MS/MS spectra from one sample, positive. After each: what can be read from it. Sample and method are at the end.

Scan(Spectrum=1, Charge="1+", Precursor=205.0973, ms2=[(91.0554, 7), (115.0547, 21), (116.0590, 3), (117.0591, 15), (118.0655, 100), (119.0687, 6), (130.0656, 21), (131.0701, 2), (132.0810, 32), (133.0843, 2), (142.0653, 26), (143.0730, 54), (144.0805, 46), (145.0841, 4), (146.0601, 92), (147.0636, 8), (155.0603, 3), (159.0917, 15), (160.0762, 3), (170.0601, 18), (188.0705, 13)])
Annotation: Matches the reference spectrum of Tryptophan. Formula C11H12N2O2, ion [M+H]+, structure NC(Cc1c[nH]c2ccccc12)C(=O)O. Elutes at 51 s.
Peaks: 91.0554 = C7H7+; 115.0547 = C9H7+; 118.0655 = C8H8N+ (*c1c[nH]c2ccccc12); 130.0656 = C9H8N+ indolylmethyl (quinolinium); 132.0810 = C9H10N+ (*Cc1c[nH]c2ccccc12); 142.0653 = C10H8N+; 143.0730 = C10H9N+•; 144.0805 = C10H10N+; 146.0601 = C9H8NO+; 159.0917 = C10H11N2+ tryptophan immonium; 170.0601 = C11H8NO+; 188.0705 = C11H10NO2+

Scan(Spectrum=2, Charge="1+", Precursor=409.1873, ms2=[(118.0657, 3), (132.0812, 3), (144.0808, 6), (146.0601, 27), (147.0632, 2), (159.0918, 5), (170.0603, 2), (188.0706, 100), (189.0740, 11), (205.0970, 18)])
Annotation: The ion is C22H25N4O4+. Estimated probability 0.99. Elutes at 51 s.
Peaks: 144.0808 = C10H10N+; 146.0601 = C9H8NO+; 159.0918 = C10H11N2+; 188.0706 = C11H10NO2+; 205.0970 = C11H13N2O2+
Candidates for C11H12N2O2 [2M+H]+, with the chance of each: Tryptophan, NC(Cc1c[nH]c2ccccc12)C(=O)O: 30%; something else: 70%

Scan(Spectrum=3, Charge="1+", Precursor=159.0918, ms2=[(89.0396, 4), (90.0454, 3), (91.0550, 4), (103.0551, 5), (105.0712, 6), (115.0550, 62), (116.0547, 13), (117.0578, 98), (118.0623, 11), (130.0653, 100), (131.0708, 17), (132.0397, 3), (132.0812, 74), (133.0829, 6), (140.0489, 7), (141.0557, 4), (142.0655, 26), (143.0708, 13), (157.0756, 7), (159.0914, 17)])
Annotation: C10H11N2+; most likely C10H10N2 as [M+H]+. No structure assigned. Estimated probability 0.94. Elutes at 52 s.
Peaks: 103.0551 = C8H7+; 115.0550 = C9H7+; 117.0578 = C8H7N+•; 130.0653 = C9H8N+; 132.0812 = C9H10N+; 142.0655 = C10H8N+; 159.0914 = C10H11N2+ (precursor)
Candidates for C10H10N2 [M+H]+, with the chance of each: 1,2,3,4-tetrahydropyrrolo[2,3-b]indole, c1ccc2c3c([nH]c2c1)NCC3: 39%; 3-(aziridin-2-yl)-1H-indole, c1ccc2c(C3CN3)c[nH]c2c1: 10%; 2-(1H-indol-3-yl)ethanimine, N=CCc1c[nH]c2ccccc12: 6%; something else: 45%

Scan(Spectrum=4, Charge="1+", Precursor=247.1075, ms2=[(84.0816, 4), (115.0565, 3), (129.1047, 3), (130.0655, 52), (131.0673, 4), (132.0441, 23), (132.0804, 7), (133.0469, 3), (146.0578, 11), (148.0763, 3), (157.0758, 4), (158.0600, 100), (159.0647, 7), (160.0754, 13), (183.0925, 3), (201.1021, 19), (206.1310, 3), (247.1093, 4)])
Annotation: C13H15N2O3+; most likely C13H14N2O3 as [M+H]+. No structure assigned. Estimated probability 0.92. Elutes at 56 s.
Peaks: 84.0816 = C5H10N+; 130.0655 = C9H8N+; 132.0441 = C8H6NO+; 132.0804 = C9H10N+; 158.0600 = C10H8NO+; 160.0754 = C10H10NO+; 201.1021 = C12H13N2O+; 247.1093 = C13H15N2O3+ (precursor)
Candidates for C13H14N2O3 [M+H]+, with the chance of each: CC1NC(C(=O)O)CC12C(=O)Nc1ccccc12 (in silico): 10%; CC1NC(C)C2(OC1=O)C(=O)Nc1ccccc12 (in silico): 3%; something else: 87%

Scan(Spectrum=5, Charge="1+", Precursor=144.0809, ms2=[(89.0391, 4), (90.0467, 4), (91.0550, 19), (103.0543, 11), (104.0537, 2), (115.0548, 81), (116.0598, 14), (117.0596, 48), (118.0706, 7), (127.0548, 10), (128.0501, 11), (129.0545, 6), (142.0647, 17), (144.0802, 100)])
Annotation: The ion is C10H10N+. Estimated probability 1.00. Elutes at 69 s.
Peaks: 89.0391 = C7H5+; 91.0550 = C7H7+; 103.0543 = C8H7+; 115.0548 = C9H7+; 127.0548 = C10H7+; 128.0501 = C9H6N+; 144.0802 = C10H10N+ (precursor)

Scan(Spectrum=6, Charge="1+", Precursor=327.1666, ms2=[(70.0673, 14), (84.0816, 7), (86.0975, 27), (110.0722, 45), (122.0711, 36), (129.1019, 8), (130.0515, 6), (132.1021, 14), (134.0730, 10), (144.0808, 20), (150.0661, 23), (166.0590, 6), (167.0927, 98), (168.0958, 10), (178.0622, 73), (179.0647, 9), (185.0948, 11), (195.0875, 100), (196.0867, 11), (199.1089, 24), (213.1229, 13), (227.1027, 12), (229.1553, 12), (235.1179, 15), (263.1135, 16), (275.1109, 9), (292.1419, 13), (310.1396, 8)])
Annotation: Tentative composition C14H23N4O5+. Estimated probability 0.67. Elutes at 72 s.
Peaks: 84.0816 = C5H10N+; 86.0975 = C5H12N+; 110.0722 = C5H8N3+; 122.0711 = C6H8N3+; 132.1021 = C6H14NO2+; 134.0730 = C9H10O+•; 144.0808 = C10H10N+; 150.0661 = C7H8N3O+; 178.0622 = C8H8N3O2+; 185.0948 = C11H11N3+•; 195.0875 = C8H11N4O2+; 196.0867 = C12H10N3+; 199.1089 = C9H15N2O3+; 213.1229 = C10H17N2O3+; 227.1027 = C10H15N2O4+; 229.1553 = C11H21N2O3+; 263.1135 = C12H15N4O3+; 310.1396 = C14H20N3O5+

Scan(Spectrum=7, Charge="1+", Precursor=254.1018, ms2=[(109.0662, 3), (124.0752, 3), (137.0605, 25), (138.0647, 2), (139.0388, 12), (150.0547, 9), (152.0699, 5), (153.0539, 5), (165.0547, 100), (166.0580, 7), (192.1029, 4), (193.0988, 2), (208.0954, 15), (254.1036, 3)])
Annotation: The ion is C12H16NO5+. Estimated probability 1.00. Elutes at 73 s.
Peaks: 137.0605 = C8H9O2+; 139.0388 = C7H7O3+; 150.0547 = C8H8NO2+; 165.0547 = C9H9O3+; 254.1036 = C12H16NO5+ (precursor)

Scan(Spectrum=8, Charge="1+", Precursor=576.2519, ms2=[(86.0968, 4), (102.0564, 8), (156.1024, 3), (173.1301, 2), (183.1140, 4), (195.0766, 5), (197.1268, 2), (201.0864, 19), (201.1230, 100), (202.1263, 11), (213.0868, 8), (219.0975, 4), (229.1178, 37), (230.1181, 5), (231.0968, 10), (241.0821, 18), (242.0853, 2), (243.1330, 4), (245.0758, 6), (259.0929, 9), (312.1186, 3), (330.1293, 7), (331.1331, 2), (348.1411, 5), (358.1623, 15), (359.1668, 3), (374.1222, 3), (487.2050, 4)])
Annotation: C23H38N5O12+; most likely C23H37N5O12 as [M+H]+. No structure assigned. Class: Polypeptides. Estimated probability 0.99. Elutes at 77 s.
Peaks: 86.0968 = C5H12N+; 195.0766 = C9H11N2O3+; 201.0864 = C6H11N5O3+•; 201.1230 = C9H17N2O3+; 213.0868 = C9H13N2O4+; 229.1178 = C8H15N5O3+•; 230.1181 = C14H16NO2+; 231.0968 = C7H13N5O4+•; 241.0821 = C10H13N2O5+; 259.0929 = C10H15N2O6+; 330.1293 = C13H20N3O7+; 348.1411 = C13H22N3O8+; 358.1623 = C15H24N3O7+
Candidates for C23H37N5O12 [M+H]+, with the chance of each: CC(C)CC(NC(=O)C(N)CC(=O)O)C(=O)NC(CCC(=O)O)C(=O)NC(CCC(=O)O)C(=O)NC(C)C(=O)O (in silico): 7%; CCC(C)C(NC(=O)C(N)CC(=O)O)C(=O)NC(CCC(=O)O)C(=O)NC(CCC(=O)O)C(=O)NC(C)C(=O)O (in silico): 5%; something else: 88%

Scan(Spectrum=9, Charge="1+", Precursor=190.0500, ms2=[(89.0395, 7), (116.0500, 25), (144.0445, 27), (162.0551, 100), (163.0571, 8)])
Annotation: Level 2: Kynurenic acid | C10H7NO3 | [M+H]+ | O=C(O)c1cc(=O)c2ccccc2[nH]1 The isomer 1-oxo-1,2-dihydroisoquinoline-3-carboxylic acid (O=C(O)c1cc2ccccc2c(=O)[nH]1) fits about as well. Elutes at 78 s.
Peaks: 89.0395 = C7H5+; 116.0500 = C8H6N+; 144.0445 = C9H6NO+; 162.0551 = C9H8NO2+

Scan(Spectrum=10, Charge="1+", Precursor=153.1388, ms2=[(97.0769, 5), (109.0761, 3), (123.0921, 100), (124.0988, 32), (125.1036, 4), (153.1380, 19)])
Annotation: The ion is C9H17N2+. Class: Azoles. Estimated probability 1.00. Elutes at 80 s.
Peaks: 97.0769 = C5H9N2+; 123.0921 = C7H11N2+; 153.1380 = C9H17N2+ (precursor)

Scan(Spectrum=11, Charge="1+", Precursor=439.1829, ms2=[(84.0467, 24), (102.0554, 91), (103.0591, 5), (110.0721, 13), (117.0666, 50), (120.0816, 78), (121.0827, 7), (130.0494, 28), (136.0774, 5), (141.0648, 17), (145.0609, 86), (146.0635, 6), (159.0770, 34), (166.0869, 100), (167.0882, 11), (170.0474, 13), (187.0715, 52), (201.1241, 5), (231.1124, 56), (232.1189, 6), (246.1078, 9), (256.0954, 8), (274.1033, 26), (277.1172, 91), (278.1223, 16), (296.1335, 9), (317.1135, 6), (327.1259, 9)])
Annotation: C19H27N4O8+; most likely C19H26N4O8 as [M+H]+. No structure assigned. Estimated probability 0.99. Elutes at 82 s.
Peaks: 102.0554 = C4H8NO2+; 110.0721 = C5H8N3+; 117.0666 = C4H9N2O2+; 120.0816 = C8H10N+; 130.0494 = C5H8NO3+; 145.0609 = C5H9N2O3+; 159.0770 = C6H11N2O3+; 166.0869 = C9H12NO2+; 170.0474 = C10H6N2O+•; 187.0715 = C7H11N2O4+; 201.1241 = C9H17N2O3+; 231.1124 = C13H15N2O2+; 232.1189 = C10H18NO5+; 274.1033 = C10H16N3O6+; 317.1135 = C16H17N2O5+
Candidates for C19H26N4O8 [M+H]+, with the chance of each: NC(CO)C(=O)NCC(=O)NC(CCC(=O)O)C(=O)NC(Cc1ccccc1)C(=O)O (in silico): 23%; something else: 77%

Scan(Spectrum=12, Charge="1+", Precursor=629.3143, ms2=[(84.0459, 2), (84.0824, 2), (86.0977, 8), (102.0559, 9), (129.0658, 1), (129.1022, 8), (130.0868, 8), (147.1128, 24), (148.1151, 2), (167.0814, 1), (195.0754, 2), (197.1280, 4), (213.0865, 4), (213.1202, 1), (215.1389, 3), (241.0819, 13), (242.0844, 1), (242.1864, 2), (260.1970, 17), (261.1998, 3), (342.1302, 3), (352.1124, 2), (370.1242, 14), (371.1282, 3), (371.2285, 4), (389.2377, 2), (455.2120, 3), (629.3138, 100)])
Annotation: C27H45N6O11+; most likely C27H44N6O11 as [M+H]+. No structure assigned. Estimated probability 0.95. Elutes at 83 s.
Peaks: 102.0559 = C4H8NO2+; 129.0658 = C5H9N2O2+; 130.0868 = C6H12NO2+; 147.1128 = C6H15N2O2+; 167.0814 = C8H11N2O2+; 213.1202 = C5H17N4O5+; 215.1389 = C10H19N2O3+; 241.0819 = C10H13N2O5+; 242.1864 = C12H24N3O2+; 260.1970 = C12H26N3O3+; 342.1302 = C14H20N3O7+; 389.2377 = C12H33N6O8+; 629.3138 = C27H45N6O11+ (precursor)
Candidates, with the chance of each: CCC(C)C(NC(=O)C(CCC(=O)O)NC(=O)C(CCC(=O)O)NC(=O)C1CCC(=O)N1)C(=O)NC(CCCCN)C(=O)O as [M+H]+ (in silico): 8%; CC(C)CC(NC(=O)C(CCC(=O)O)NC(=O)C(CCC(=O)O)NC(=O)C1CCC(=O)N1)C(=O)NC(CCCCN)C(=O)O as [M+H]+ (in silico): 7%; CC(C)CC(NC(=O)C(CCC(=O)O)NC(=O)C(CCC(=O)O)NC(=O)C(N)CCC(=O)O)C(=O)NC(CCCCN)C(=O)O as [M+H-H2O]+: 3%; something else: 82%

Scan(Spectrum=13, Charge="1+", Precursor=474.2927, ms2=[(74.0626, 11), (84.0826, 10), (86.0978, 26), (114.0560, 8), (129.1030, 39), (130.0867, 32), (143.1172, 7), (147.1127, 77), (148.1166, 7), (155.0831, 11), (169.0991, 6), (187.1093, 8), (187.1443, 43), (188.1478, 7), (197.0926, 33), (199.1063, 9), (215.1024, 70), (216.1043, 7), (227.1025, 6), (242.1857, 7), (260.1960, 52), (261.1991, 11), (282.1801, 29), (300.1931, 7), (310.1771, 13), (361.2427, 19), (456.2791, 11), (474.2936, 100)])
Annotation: C21H40N5O7+; most likely C21H39N5O7 as [M+H]+. No structure assigned. Class: Carboxylic acids and derivatives. Estimated probability 0.98. Elutes at 85 s.
Peaks: 114.0560 = C5H8NO2+; 130.0867 = C6H12NO2+; 147.1127 = C6H15N2O2+; 187.1443 = C9H19N2O2+; 197.0926 = C9H13N2O3+; 199.1063 = C7H13N5O2+•; 215.1024 = C9H15N2O4+; 227.1025 = C10H15N2O4+; 300.1931 = C14H26N3O4+; 310.1771 = C15H24N3O4+; 474.2936 = C21H40N5O7+ (precursor)
Candidates for C21H39N5O7 [M+H]+, with the chance of each: CC(=O)NC(C)C(=O)NC(C(=O)NC(CC(C)C)C(=O)NC(CCCCN)C(=O)O)C(C)O (in silico): 13%; something else: 87%

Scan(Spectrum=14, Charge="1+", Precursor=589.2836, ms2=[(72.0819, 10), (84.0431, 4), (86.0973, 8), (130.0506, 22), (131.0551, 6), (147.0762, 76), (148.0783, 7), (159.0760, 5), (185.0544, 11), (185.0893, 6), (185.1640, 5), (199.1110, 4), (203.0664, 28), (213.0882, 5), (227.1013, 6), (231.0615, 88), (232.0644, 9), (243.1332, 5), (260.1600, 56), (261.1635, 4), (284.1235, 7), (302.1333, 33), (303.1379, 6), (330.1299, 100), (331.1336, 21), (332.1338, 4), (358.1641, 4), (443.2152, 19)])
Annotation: C24H41N6O11+; most likely C24H40N6O11 as [M+H]+. No structure assigned. Class: Carboxylic acids and derivatives. Estimated probability 0.98. Elutes at 94 s.
Peaks: 72.0819 = C4H10N+; 86.0973 = C5H12N+; 130.0506 = C5H8NO3+; 147.0762 = C5H11N2O3+; 159.0760 = C6H11N2O3+; 203.0664 = C7H11N2O5+; 231.0615 = C8H11N2O6+; 330.1299 = C13H20N3O7+; 443.2152 = C19H31N4O8+

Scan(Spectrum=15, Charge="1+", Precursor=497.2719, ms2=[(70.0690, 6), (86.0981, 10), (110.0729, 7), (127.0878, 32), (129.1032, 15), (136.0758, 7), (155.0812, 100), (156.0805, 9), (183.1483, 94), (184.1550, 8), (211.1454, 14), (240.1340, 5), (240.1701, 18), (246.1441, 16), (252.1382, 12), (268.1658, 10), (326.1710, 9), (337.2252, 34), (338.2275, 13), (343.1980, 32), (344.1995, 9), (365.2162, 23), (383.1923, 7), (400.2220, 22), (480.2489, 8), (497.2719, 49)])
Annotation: C22H37N6O7+; most likely C22H36N6O7 as [M+H]+. No structure assigned. Estimated probability 0.99. Elutes at 98 s.
Peaks: 127.0878 = C6H11N2O+; 136.0758 = C8H10NO+; 155.0812 = C7H11N2O2+; 156.0805 = C11H10N+; 211.1454 = C11H19N2O2+; 240.1340 = C11H18N3O3+; 240.1701 = C10H20N6O+•; 252.1382 = C17H18NO+; 268.1658 = C13H22N3O3+; 326.1710 = C15H24N3O5+; 337.2252 = C17H29N4O3+; 343.1980 = C15H27N4O5+; 383.1923 = C17H27N4O6+; 497.2719 = C22H37N6O7+ (precursor)

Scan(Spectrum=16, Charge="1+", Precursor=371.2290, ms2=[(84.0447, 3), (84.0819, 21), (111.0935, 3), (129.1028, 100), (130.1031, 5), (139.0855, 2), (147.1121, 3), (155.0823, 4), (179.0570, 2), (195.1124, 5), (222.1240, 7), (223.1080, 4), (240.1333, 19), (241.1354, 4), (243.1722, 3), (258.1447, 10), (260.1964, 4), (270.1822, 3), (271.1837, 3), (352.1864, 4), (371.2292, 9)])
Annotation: The ion is C17H31N4O5+. Estimated probability 1.00. Elutes at 108 s.
Peaks: 84.0819 = C5H10N+; 155.0823 = C7H11N2O2+; 195.1124 = C10H15N2O2+; 222.1240 = C11H16N3O2+; 258.1447 = C11H20N3O4+; 260.1964 = C12H26N3O3+; 371.2292 = C17H31N4O5+ (precursor)
Candidates, with the chance of each: Glu-Lys-Leu, CC(C)CC(NC(=O)C(CCCCN)NC(=O)C(N)CCC(=O)O)C(=O)O as [M+H-H2O]+: 6%; CC(C)CC(NC(=O)C(CCCCN)NC(=O)C1CCC(=O)N1)C(=O)O as [M+H]+ (in silico): 4%; Glu-Lys-Ile, CCC(C)C(NC(=O)C(CCCCN)NC(=O)C(N)CCC(=O)O)C(=O)O as [M+H-H2O]+: 4%; something else: 86%

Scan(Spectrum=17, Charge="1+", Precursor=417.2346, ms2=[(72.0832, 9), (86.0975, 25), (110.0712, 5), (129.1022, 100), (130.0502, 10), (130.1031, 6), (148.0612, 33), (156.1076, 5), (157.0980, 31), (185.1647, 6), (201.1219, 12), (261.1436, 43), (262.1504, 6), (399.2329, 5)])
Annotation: C18H33N4O7+; most likely C18H32N4O7 as [M+H]+. No structure assigned. Estimated probability 0.98. Elutes at 126 s.
Peaks: 86.0975 = C5H12N+; 110.0712 = C5H8N3+; 130.0502 = C5H8NO3+; 148.0612 = C5H10NO4+; 157.0980 = C7H13N2O2+; 185.1647 = C10H21N2O+
Candidates for C18H32N4O7 [M+H]+, with the chance of each: CC(C)CC(NC(=O)C(NC(=O)CN)C(C)C)C(=O)NC(CCC(=O)O)C(=O)O (in silico): 8%; CCC(C)C(NC(=O)C(NC(=O)CN)C(C)C)C(=O)NC(CCC(=O)O)C(=O)O (in silico): 4%; something else: 88%

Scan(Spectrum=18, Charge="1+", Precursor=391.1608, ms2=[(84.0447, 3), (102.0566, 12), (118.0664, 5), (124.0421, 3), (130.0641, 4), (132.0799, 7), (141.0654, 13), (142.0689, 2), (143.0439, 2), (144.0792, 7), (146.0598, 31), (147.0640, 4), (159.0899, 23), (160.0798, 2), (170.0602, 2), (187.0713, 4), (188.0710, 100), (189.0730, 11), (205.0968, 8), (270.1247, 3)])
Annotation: C18H23N4O6+; most likely C18H22N4O6 as [M+H]+. No structure assigned. Class: Carboxylic acids and derivatives. Estimated probability 1.00. Elutes at 130 s.
Peaks: 141.0654 = C6H9N2O2+; 146.0598 = C9H8NO+; 188.0710 = C11H10NO2+; 205.0968 = C11H13N2O2+
Candidates for C18H22N4O6 [M+H]+, with the chance of each: NCC(=O)NC(CCC(=O)O)C(=O)NC(Cc1c[nH]c2ccccc12)C(=O)O: 30%; NC(CCC(=O)O)C(=O)NCC(=O)NC(Cc1c[nH]c2ccccc12)C(=O)O: 5%; something else: 65%

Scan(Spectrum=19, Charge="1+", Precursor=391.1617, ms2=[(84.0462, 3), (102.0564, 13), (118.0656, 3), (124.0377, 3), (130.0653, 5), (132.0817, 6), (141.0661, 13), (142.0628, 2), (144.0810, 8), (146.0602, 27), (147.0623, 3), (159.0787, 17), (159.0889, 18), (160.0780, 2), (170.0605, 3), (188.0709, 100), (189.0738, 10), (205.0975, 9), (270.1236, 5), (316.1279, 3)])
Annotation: C18H23N4O6+; most likely C18H22N4O6 as [M+H]+. No structure assigned. Class: Carboxylic acids and derivatives. Estimated probability 1.00. Elutes at 130 s.
Peaks: 130.0653 = C9H8N+; 132.0817 = C9H10N+; 141.0661 = C6H9N2O2+; 144.0810 = C10H10N+; 146.0602 = C9H8NO+; 159.0787 = C9H9N3+•; 159.0889 = C5H11N4O2+; 188.0709 = C11H10NO2+; 205.0975 = C11H13N2O2+; 270.1236 = C15H16N3O2+
Candidates for C18H22N4O6 [M+H]+, with the chance of each: NCC(=O)NC(CCC(=O)O)C(=O)NC(Cc1c[nH]c2ccccc12)C(=O)O: 30%; NC(CCC(=O)O)C(=O)NCC(=O)NC(Cc1c[nH]c2ccccc12)C(=O)O: 5%; something else: 65%

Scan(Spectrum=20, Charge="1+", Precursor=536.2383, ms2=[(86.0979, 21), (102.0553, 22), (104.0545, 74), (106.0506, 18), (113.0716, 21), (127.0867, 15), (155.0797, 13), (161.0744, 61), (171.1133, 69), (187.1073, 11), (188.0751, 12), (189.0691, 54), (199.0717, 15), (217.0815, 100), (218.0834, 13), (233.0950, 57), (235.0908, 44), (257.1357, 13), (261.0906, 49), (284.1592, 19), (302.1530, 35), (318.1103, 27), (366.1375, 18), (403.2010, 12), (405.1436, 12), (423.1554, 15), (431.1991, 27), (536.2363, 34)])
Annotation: C21H38N5O9S+; most likely C21H37N5O9S as [M+H]+. No structure assigned. Class: Polypeptides. Estimated probability 0.99. Elutes at 131 s.
Peaks: 102.0553 = C4H8NO2+; 106.0506 = C3H8NO3+; 113.0716 = C5H9N2O+; 127.0867 = C6H11N2O+; 155.0797 = C5H9N5O+•; 161.0744 = C6H13N2OS+; 171.1133 = C8H15N2O2+; 187.1073 = C8H15N2O3+; 188.0751 = C8H14NO2S+; 189.0691 = C7H13N2O2S+; 199.0717 = C8H11N2O4+; 235.0908 = C12H15N2OS+; 302.1530 = C13H24N3O3S+; 366.1375 = C18H24NO5S+; 405.1436 = C15H25N4O7S+; 423.1554 = C15H27N4O8S+; 536.2363 = C21H38N5O9S+ (precursor)

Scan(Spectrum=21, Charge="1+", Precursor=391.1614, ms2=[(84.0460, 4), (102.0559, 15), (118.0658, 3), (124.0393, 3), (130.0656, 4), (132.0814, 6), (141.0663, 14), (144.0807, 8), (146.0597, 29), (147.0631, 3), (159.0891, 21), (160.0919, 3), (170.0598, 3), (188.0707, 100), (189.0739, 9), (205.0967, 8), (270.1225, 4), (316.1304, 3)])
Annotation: C18H23N4O6+; most likely C18H22N4O6 as [M+H]+. No structure assigned. Estimated probability 1.00. Elutes at 132 s.
Peaks: 102.0559 = C4H8NO2+; 130.0656 = C9H8N+; 132.0814 = C9H10N+; 141.0663 = C6H9N2O2+; 144.0807 = C10H10N+; 146.0597 = C9H8NO+; 188.0707 = C11H10NO2+; 205.0967 = C11H13N2O2+
Candidates for C18H22N4O6 [M+H]+, with the chance of each: NCC(=O)NC(CCC(=O)O)C(=O)NC(Cc1c[nH]c2ccccc12)C(=O)O: 30%; NC(CCC(=O)O)C(=O)NCC(=O)NC(Cc1c[nH]c2ccccc12)C(=O)O: 5%; something else: 65%

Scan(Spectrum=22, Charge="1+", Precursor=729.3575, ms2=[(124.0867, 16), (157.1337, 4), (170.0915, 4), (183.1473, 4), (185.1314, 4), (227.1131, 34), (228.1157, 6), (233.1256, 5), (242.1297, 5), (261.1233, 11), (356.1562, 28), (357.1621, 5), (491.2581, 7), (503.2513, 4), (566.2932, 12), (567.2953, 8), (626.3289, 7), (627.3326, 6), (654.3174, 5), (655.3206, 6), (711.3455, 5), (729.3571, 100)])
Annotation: C34H49N8O10+; most likely C34H48N8O10 as [M+H]+. No structure assigned. Estimated probability 0.94. Elutes at 137 s.
Peaks: 124.0867 = C6H10N3+; 157.1337 = C8H17N2O+; 227.1131 = C8H19O7+; 242.1297 = C14H16N3O+; 261.1233 = C14H17N2O3+; 491.2581 = C18H35N8O8+; 566.2932 = C25H40N7O8+; 654.3174 = C33H44N5O9+; 655.3206 = C31H43N8O8+; 711.3455 = C34H47N8O9+; 729.3571 = C34H49N8O10+ (precursor)

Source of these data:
Source given for the study: food metagenome
Instrument: maXis
Study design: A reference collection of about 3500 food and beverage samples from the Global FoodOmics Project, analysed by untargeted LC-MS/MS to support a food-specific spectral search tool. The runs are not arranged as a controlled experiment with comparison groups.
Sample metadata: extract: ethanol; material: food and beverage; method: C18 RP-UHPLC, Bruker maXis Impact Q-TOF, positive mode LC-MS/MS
Project: Global Foodomics dataset 3500
